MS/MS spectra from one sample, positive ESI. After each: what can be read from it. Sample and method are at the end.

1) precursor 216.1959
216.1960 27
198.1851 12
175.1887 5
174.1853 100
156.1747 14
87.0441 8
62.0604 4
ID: Composition C12H26NO2+; not identified further. Likely class: Carboxylic acids and derivatives. RT 287 s.

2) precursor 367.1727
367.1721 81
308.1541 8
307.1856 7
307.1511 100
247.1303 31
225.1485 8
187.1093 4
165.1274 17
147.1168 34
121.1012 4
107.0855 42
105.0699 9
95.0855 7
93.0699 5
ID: Main product ions: 307.1511 C15H24NaO5+, 107.0855 C8H11+. C17H28NaO7+; most likely C17H28O7 as [M+Na]+. No structure assigned. Likely class: Carboxylic acids and derivatives. RT 279 s.

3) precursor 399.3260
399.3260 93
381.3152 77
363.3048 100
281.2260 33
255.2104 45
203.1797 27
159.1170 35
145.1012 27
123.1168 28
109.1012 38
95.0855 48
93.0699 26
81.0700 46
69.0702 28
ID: Peaks explained: 381.3152 C27H41O+, 363.3048 C27H39+, 95.0855 C7H11+, 81.0700 C6H9+. Composition C27H43O2+; not identified further. Likely class: Steroids and steroid derivatives. RT 283 s.

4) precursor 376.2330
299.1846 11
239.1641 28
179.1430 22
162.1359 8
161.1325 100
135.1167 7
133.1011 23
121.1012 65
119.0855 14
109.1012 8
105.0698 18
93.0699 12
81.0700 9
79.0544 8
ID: C18H34NO7+; most likely C18H30O7 as [M+NH4]+. No structure assigned. RT 296 s.

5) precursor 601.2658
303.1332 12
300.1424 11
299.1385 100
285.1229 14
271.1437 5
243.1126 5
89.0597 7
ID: Peaks explained: 303.1332 C16H19N2O4+, 299.1385 C17H19N2O3+, 285.1229 C16H17N2O3+. Composition C33H37N4O7+; not identified further. Likely class: Tetrapyrroles and derivatives. RT 293 s.

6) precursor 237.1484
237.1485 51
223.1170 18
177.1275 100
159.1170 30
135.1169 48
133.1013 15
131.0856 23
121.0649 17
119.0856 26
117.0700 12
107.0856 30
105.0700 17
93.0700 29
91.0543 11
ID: Fragment formulas: 177.1275 C12H17O+, 135.1169 C10H15+. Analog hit: Jasmonic acid | CCC=CCC1C(=O)CCC1CC(=O)O | [M+H]+ | delta +26.0157 | +C2H2. So [M+H]+ of C14H20O3. The link is tentative. RT 293 s.

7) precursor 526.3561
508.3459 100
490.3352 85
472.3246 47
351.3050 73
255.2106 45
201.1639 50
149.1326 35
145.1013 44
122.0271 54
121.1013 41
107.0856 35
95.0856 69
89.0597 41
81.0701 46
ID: Fragments: 508.3459 C29H50NO4S+, 490.3352 C29H48NO3S+. Composition C29H52NO5S+; not identified further. Likely class: Steroids and steroid derivatives. RT 294 s.

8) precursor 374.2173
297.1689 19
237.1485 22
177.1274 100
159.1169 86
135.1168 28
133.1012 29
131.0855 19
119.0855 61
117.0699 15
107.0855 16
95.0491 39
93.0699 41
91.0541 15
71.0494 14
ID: Main product ions: 177.1274 C12H17O+, 159.1169 C12H15+, 135.1168 C10H15+, 119.0855 C9H11+, 95.0491 C6H7O+, 93.0699 C7H9+. C18H32NO7+; most likely C18H28O7 as [M+NH4]+. No structure assigned. RT 288 s.

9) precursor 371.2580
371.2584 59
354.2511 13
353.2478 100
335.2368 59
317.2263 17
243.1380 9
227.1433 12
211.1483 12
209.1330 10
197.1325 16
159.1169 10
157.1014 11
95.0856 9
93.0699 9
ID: Fragment formulas: 353.2478 C24H33O2+, 335.2368 C24H31O+, 317.2263 C24H29+. Composition C24H35O3+; not identified further. Likely class: Steroids and steroid derivatives. RT 278 s.

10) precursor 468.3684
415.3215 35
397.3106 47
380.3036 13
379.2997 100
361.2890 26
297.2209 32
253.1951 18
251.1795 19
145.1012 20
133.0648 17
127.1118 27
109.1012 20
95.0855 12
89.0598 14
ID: C27H50NO5+; most likely C27H46O5 as [M+NH4]+. No structure assigned. Likely class: Steroids and steroid derivatives. RT 280 s.

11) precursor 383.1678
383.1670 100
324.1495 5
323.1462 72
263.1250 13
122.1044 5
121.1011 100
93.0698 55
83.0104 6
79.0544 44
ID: Main product ions: 323.1462 C15H24NaO6+, 93.0698 C7H9+. C17H28NaO8+; most likely C17H28O8 as [M+Na]+. No structure assigned. Likely class: Carboxylic acids and derivatives. RT 291 s.
Ranked candidates for C17H28O8 [M+Na]+: 4,6,8-triacetyloxynonan-2-yl acetate, CC(=O)OC(C)CC(CC(CC(C)OC(C)=O)OC(C)=O)OC(C)=O 6%; [(2R,3R,4R,5S)-3,4,5-triacetyloxynonan-2-yl] acetate, CCCCC(OC(C)=O)C(OC(C)=O)C(OC(C)=O)C(C)OC(C)=O 4%; none of these 90%

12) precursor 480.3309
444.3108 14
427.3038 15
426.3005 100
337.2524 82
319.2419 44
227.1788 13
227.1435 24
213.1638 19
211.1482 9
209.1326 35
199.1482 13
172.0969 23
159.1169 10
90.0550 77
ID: Assigned ions: 426.3005 C27H40NO3+, 337.2524 C24H33O+, 319.2419 C24H31+, 227.1435 C16H19O+, 209.1326 C16H17+, 90.0550 C3H8NO2+. Ala-CA, C27H45NO6, [M+H]+, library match (level 2). SMILES CC(NC(=O)CCC(C)C1CCC2C3C(O)CC4CC(O)CCC4(C)C3CC(O)C12C)C(=O)O. RT 277 s.

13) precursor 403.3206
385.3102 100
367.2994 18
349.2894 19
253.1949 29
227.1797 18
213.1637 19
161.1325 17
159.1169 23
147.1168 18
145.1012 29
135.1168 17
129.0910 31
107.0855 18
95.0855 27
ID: Composition C26H43O3+; not identified further. Likely class: Steroids and steroid derivatives. RT 291 s.

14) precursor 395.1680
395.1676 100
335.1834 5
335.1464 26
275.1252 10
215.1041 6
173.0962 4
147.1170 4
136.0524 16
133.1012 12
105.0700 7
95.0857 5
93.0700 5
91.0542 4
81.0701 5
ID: Assigned ions: 335.1464 C16H24NaO6+, 275.1252 C14H20NaO4+, 215.1041 C12H16NaO2+, 105.0700 C8H9+. C18H28NaO8+; most likely C18H28O8 as [M+Na]+. No structure assigned. Likely class: Carboxylic acids and derivatives. RT 295 s.

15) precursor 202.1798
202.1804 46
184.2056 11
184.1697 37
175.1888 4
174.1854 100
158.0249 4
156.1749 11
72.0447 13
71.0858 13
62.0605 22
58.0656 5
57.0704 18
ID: Main product ions: 184.1697 C11H22NO+, 174.1854 C10H24NO+. C11H24NO2+; most likely C11H23NO2 as [M+H]+. No structure assigned. Likely class: Carboxylic acids and derivatives. RT 277 s.
Ranked candidates for C11H23NO2 [M+H]+: CCCCCCCCN(C=O)CCO (in silico) 19%; none of these 81%

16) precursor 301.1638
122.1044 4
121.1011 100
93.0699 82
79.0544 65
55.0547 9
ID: Main product ions: 93.0699 C7H9+, 79.0544 C6H7+, 55.0547 C4H7+. C15H25O6+; most likely C15H24O6 as [M+H]+. No structure assigned. RT 292 s.

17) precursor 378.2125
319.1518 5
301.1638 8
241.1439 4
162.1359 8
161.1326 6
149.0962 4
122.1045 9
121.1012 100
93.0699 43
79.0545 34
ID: Fragments: 93.0699 C7H9+, 79.0545 C6H7+. C17H32NO8+; most likely C17H28O8 as [M+NH4]+. No structure assigned. Likely class: Carboxylic acids and derivatives. RT 295 s.
Ranked candidates for C17H28O8 [M+NH4]+: 4,6,8-triacetyloxynonan-2-yl acetate, CC(=O)OC(C)CC(CC(CC(C)OC(C)=O)OC(C)=O)OC(C)=O 21%; [5-acetyloxy-3,3-bis(2-acetyloxyethyl)pentyl] acetate, CC(=O)OCCC(CCOC(C)=O)(CCOC(C)=O)CCOC(C)=O 14%; [(2R,3R,4R,5S)-3,4,5-triacetyloxynonan-2-yl] acetate, CCCCC(OC(C)=O)C(OC(C)=O)C(OC(C)=O)C(C)OC(C)=O 6%; none of these 59%

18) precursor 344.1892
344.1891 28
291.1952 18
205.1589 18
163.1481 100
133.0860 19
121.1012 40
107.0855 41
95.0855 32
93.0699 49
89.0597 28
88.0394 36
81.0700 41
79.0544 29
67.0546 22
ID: Main product ions: 163.1481 C12H19+, 93.0699 C7H9+. Tentative composition C17H30NO4S+. RT 290 s.

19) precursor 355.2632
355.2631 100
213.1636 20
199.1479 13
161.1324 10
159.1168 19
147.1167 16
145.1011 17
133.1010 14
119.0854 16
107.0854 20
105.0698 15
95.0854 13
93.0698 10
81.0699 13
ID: Main product ions: 213.1636 C16H21+, 159.1168 C12H15+, 107.0854 C8H11+. Composition C24H35O2+; not identified further. Likely class: Steroids and steroid derivatives. May be an in-source fragment. RT 296 s.

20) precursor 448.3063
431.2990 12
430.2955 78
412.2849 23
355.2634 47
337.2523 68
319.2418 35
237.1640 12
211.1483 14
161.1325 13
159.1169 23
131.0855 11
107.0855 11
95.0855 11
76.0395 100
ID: Main product ions: 430.2955 C26H40NO4+, 355.2634 C24H35O2+, 337.2523 C24H33O+, 76.0395 C2H6NO2+. C26H42NO5+; most likely C26H41NO5 as [M+H]+. No structure assigned. Likely class: Steroids and steroid derivatives. RT 285 s.
Ranked candidates for C26H41NO5 [M+H]+: 7-oxo-glycolithocholate, CC(CCC(=O)NCC(=O)O)C1CCC2C3C(=O)CC4CC(O)CCC4(C)C3CCC12C 18%; CC(CCC(=O)NCC(=O)O)C1CCC2C3CC(=O)C4CC(O)CCC4(C)C3CCC12C (in silico) 3%; none of these 79%

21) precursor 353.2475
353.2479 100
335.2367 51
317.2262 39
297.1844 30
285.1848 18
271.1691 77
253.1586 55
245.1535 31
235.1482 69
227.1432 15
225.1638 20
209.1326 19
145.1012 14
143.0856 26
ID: Assigned ions: 335.2367 C24H31O+, 317.2262 C24H29+, 271.1691 C18H23O2+, 253.1586 C18H21O+, 245.1535 C16H21O2+, 235.1482 C18H19+. Composition C24H33O2+; not identified further. Likely class: Steroids and steroid derivatives. RT 278 s.

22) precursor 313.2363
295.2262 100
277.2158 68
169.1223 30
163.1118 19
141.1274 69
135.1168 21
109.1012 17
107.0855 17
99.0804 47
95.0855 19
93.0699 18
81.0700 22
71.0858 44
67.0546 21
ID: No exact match. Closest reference: FA 18:2;O ([M+H]+ 297.2424), shifted by +15.9949 (+O). That gives C18H32O4 ([M+H]+). Probably an extra oxygen (hydroxylated or oxidized form); the site is not known. The formula is firmer than the structure. RT 289 s.

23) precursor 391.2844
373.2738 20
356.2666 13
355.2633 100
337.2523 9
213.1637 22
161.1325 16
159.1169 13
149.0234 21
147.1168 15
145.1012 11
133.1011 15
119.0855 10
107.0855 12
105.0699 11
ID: Fragment formulas: 355.2633 C24H35O2+, 213.1637 C16H21+. C24H40O5, seen as [M+H-H2O]+. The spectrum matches cholic acid, CC(CCC(=O)O)C1CCC2C3C(O)CC4CC(O)CCC4(C)C3CC(O)C12C (MSI level 2). The isomer CC(CCC(=O)O)C1CCC2(O)C3C(O)CC4CC(O)CCC4(C)C3CCC12C fits about as well. Belongs to Lipids and lipid-like molecules > Steroids and steroid derivatives. RT 295 s.

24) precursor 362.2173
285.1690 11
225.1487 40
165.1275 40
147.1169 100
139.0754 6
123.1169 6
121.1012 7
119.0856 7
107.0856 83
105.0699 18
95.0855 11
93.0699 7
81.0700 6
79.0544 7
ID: Fragment formulas: 225.1487 C13H21O3+, 165.1275 C11H17O+, 147.1169 C11H15+, 107.0856 C8H11+. C17H32NO7+; most likely C17H28O7 as [M+NH4]+. No structure assigned. Likely class: Carboxylic acids and derivatives. RT 280 s.

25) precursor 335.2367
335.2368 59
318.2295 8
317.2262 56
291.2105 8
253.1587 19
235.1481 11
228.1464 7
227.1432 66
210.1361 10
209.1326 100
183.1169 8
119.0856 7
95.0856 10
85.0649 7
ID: Peaks explained: 317.2262 C24H29+, 253.1587 C18H21O+, 227.1432 C16H19O+, 209.1326 C16H17+. Tentative composition C24H31O+. May be an in-source fragment. RT 279 s.

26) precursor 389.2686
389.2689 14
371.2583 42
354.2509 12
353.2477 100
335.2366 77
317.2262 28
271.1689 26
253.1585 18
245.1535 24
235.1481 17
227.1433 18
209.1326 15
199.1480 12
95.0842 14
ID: Fragments: 353.2477 C24H33O2+, 335.2366 C24H31O+. Composition C24H37O4+; not identified further. Likely class: Steroids and steroid derivatives. RT 278 s.

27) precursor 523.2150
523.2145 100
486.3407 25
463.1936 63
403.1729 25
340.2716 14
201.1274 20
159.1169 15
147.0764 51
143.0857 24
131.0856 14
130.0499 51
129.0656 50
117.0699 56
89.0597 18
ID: Peaks explained: 463.1936 C22H32NaO9+, 117.0699 C9H9+. C24H36NaO11+; most likely C24H36O11 as [M+Na]+. No structure assigned. RT 284 s.

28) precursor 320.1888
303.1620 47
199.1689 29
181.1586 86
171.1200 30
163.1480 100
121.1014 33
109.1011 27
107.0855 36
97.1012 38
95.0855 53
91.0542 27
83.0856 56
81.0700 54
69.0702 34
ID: Fragments: 181.1586 C12H21O+, 163.1480 C12H19+, 83.0856 C6H11+, 81.0700 C6H9+. C15H30NO4S+; most likely C15H29NO4S as [M+H]+. No structure assigned. Likely class: Carboxylic acids and derivatives. RT 283 s.
Ranked candidates for C15H29NO4S [M+H]+: CCCCCCCCCC(CC(=O)O)SCC(N)C(=O)O (in silico) 18%; none of these 82%

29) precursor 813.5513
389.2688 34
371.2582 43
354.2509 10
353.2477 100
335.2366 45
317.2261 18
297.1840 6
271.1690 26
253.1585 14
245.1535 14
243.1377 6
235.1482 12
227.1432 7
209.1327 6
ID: Assigned ions: 389.2688 C24H37O4+, 371.2582 C24H35O3+, 353.2477 C24H33O2+, 335.2366 C24H31O+, 317.2261 C24H29+, 271.1690 C18H23O2+. Composition C48H77O10+; not identified further. Likely class: Steroids and steroid derivatives. RT 278 s.

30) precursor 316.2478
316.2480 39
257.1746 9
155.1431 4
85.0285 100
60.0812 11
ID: Neutral losses: C3H9N (trimethylamine) to 257.1746. Marker ions: 85.0285 acylcarnitine marker, 60.0812 protonated trimethylamine. [M+H]+ of CAR 10:0, C17H33NO4; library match, given at the level the spectrum supports. Compound class: acylcarnitine. RT 293 s.

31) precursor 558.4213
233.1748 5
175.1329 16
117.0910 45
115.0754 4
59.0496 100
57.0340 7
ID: Assigned ions: 175.1329 C9H19O3+, 117.0910 C6H13O2+, 59.0496 C3H7O+, 57.0340 C3H5O+. Best structure, with high confidence: PPG (9), CC(O)COC(C)COC(C)COC(C)COC(C)COC(C)COC(C)COC(C)COC(C)CO (C27H56O10, [M+NH4]+). Likely class: Organooxygen compounds. RT 294 s.
Ranked candidates for C27H56O10 [M+NH4]+: PPG (9), CC(O)COC(C)COC(C)COC(C)COC(C)COC(C)COC(C)COC(C)COC(C)CO 97%; none of these 3%

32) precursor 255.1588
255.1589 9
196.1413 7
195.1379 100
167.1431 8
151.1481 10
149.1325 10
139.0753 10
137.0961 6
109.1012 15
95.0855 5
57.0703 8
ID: Main product ions: 195.1379 C12H19O2+, 109.1012 C8H13+. Composition C14H23O4+; not identified further. RT 284 s.

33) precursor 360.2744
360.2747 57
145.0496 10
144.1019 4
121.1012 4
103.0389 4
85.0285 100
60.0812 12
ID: Assigned ions: 145.0496 C6H9O4+, 103.0389 C4H7O3+, 85.0285 C4H5O2+, 60.0812 C3H10N+. Fragments are those of a acylcarnitine. Mass fits CAR 12:0;O, C19H37NO5, as [M+H]+. RT 292 s.

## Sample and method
Organism or sample type: Homo sapiens
MS platform: Q Exactive
Study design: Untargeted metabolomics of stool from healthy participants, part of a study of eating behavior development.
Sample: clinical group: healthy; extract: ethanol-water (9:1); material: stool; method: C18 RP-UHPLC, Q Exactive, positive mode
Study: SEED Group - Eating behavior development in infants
Tags: Metabolomics
